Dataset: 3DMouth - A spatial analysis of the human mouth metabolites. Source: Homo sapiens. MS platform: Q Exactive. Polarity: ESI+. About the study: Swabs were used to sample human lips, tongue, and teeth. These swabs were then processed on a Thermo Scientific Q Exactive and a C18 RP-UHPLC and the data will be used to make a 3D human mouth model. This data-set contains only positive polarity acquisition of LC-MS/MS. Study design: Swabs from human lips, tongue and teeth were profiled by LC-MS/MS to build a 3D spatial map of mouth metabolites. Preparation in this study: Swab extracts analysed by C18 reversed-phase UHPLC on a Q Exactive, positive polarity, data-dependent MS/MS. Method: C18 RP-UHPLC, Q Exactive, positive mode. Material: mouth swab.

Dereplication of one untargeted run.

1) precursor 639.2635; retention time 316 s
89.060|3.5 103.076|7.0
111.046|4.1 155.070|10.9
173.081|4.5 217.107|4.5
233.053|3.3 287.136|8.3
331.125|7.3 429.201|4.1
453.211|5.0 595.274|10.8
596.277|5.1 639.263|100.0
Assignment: C35H38F3N2O6+ fits the precursor and fragments; [M+H]+ of C35H37F3N2O6. Structure not assigned.
Peak assignments: 103.076 C5H11O2+; 173.081 C8H13O4+; 639.263 precursor

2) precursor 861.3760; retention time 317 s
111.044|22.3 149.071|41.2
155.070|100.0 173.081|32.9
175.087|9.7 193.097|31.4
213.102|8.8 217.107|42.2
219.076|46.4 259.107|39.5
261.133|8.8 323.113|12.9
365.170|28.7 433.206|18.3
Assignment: No confident match or formula.

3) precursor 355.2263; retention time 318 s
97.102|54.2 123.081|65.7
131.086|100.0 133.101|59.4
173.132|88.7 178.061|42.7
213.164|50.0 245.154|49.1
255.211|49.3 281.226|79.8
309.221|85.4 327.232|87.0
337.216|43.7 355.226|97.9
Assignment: Ion formula C23H31O3+; adduct and structure open. Estimated probability 0.99.
Peak assignments: 97.102 C7H13+; 123.081 C8H11O+; 131.086 C10H11+; 173.132 C13H17+ (C10H14O3 lost); 213.164 C16H21+ (C7H10O3 lost); 245.154 C16H21O2+ (C7H10O lost); 255.211 C19H27+ (C4H4O3 lost); 281.226 C21H29+ (C2H2O3 lost); 309.221 C22H29O+ (CH2O2 lost); 327.232 C22H31O2+ (CO lost); 337.216 C23H29O2+ (H2O lost); 355.226 precursor
Ranked candidates for C23H30O3 [M+H]+: 10% CC(C)c1ccc2c(c1)CCC1C2(C)CCCC1(C)C1CC(=O)OC1=O (in silico); 90% not listed

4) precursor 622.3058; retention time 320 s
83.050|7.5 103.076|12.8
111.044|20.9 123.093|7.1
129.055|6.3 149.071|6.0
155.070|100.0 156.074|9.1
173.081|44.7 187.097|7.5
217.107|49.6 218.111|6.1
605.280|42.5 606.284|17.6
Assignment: Ion C28H48NO14+, likely [M+NH4]+ of C28H44O14; structure open. Likely class: Carboxylic acids and derivatives. Estimated probability 0.96.
Peak assignments: 83.050 C5H7O+; 103.076 C5H11O2+; 111.044 C6H7O2+; 129.055 C6H9O3+; 173.081 C8H13O4+; 187.097 C9H15O4+; 217.107 C10H17O5+; 605.280 C28H45O14+ (NH3 lost)

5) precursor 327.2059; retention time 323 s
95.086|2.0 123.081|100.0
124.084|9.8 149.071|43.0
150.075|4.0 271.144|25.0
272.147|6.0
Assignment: Ion C20H27N2O2+, likely [M+H]+ of C20H26N2O2; structure open. Likely class: Benzene and substituted derivatives. Estimated probability 0.97.
Peak assignments: 123.081 C8H11O+; 149.071 C8H9N2O+ (C12H18O lost); 271.144 C16H19N2O2+ (C4H8 lost)

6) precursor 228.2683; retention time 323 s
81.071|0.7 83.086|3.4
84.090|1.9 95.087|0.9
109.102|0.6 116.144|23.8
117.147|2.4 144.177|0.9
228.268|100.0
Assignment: Ion formula C15H34N+; adduct and structure open. Likely class: Organonitrogen compounds. Estimated probability 0.98.
Peak assignments: 83.086 C6H11+ (C9H23N lost); 116.144 C7H18N+ (C8H16 lost); 228.268 precursor

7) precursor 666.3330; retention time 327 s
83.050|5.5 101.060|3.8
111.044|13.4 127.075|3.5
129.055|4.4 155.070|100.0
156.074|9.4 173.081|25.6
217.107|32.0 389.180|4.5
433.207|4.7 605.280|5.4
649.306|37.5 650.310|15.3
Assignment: Ion C30H52NO15+, likely [M+NH4]+ of C30H48O15; structure open. Likely class: Carboxylic acids and derivatives. Estimated probability 0.96.
Peak assignments: 83.050 C5H7O+; 111.044 C6H7O2+; 129.055 C6H9O3+; 173.081 C8H13O4+; 217.107 C10H17O5+; 389.180 C18H29O9+; 433.207 C20H33O10+; 605.280 C28H45O14+ (C2H7NO lost); 649.306 C30H49O15+ (NH3 lost)
Ranked candidates for C30H48O15 [M+NH4]+: 21% O=C1CCCCC(=O)OCCOCCOC(=O)CCCCC(=O)OCCOCCOC(=O)CCCCC(=O)OCCOCCO1 (in silico); 79% not listed

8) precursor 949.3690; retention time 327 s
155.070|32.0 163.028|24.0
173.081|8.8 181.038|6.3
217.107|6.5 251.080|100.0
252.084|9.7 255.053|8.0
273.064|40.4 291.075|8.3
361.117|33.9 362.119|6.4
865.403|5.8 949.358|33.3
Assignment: No annotation.

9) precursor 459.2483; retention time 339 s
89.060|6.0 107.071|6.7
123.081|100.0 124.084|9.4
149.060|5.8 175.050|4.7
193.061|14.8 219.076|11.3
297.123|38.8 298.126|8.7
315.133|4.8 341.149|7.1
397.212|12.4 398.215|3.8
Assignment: Ion C25H35N2O6+, likely [M+H]+ of C25H34N2O6; structure open. Estimated probability 0.92.
Peak assignments: 107.071 C4H11O3+; 123.081 C8H11O+; 149.060 C9H9O2+; 175.050 C9H7N2O2+; 193.061 C9H9N2O3+; 219.076 C11H11N2O3+; 297.123 C17H17N2O3+ (C8H18O3 lost); 315.133 C17H19N2O4+ (C8H16O2 lost); 341.149 C19H21N2O4+ (C6H14O2 lost); 397.212 C23H29N2O4+ (C2H6O2 lost)

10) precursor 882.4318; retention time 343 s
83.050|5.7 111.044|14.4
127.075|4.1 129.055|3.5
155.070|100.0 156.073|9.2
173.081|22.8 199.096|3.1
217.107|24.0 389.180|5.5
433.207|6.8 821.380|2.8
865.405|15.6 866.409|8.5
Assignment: Ion C40H68NO20+, likely [M+NH4]+ of C40H64O20; structure open. Estimated probability 0.92.
Peak assignments: 83.050 C5H7O+; 111.044 C6H7O2+; 127.075 C7H11O2+; 173.081 C8H13O4+; 217.107 C10H17O5+; 389.180 C18H29O9+; 865.405 C40H65O20+ (NH3 lost); 866.409 C39H64NO20+ (CH4 lost)

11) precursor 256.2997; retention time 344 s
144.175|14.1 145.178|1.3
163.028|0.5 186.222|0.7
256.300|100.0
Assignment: Ion formula C17H38N+; adduct and structure open. Likely class: Organonitrogen compounds. Estimated probability 1.00.
Peak assignments: 144.175 C9H22N+ (C8H16 lost); 186.222 C12H28N+ (C5H10 lost); 256.300 precursor

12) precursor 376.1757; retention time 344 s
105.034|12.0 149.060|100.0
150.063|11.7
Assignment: C20H22O6, seen as [M+NH4]+; assigned to Triethylene glycol dibenzoate, O=C(OCCOCCOCCOC(=O)c1ccccc1)c1ccccc1. Likely class: Benzene and substituted derivatives. Estimated probability 0.97.
Peak assignments: 105.034 C7H5O+ benzoyl; 149.060 C9H9O2+
Ranked candidates for C20H22O6 [M+NH4]+: 97% Triethylene glycol dibenzoate, O=C(OCCOCCOCCOC(=O)c1ccccc1)c1ccccc1; 3% not listed
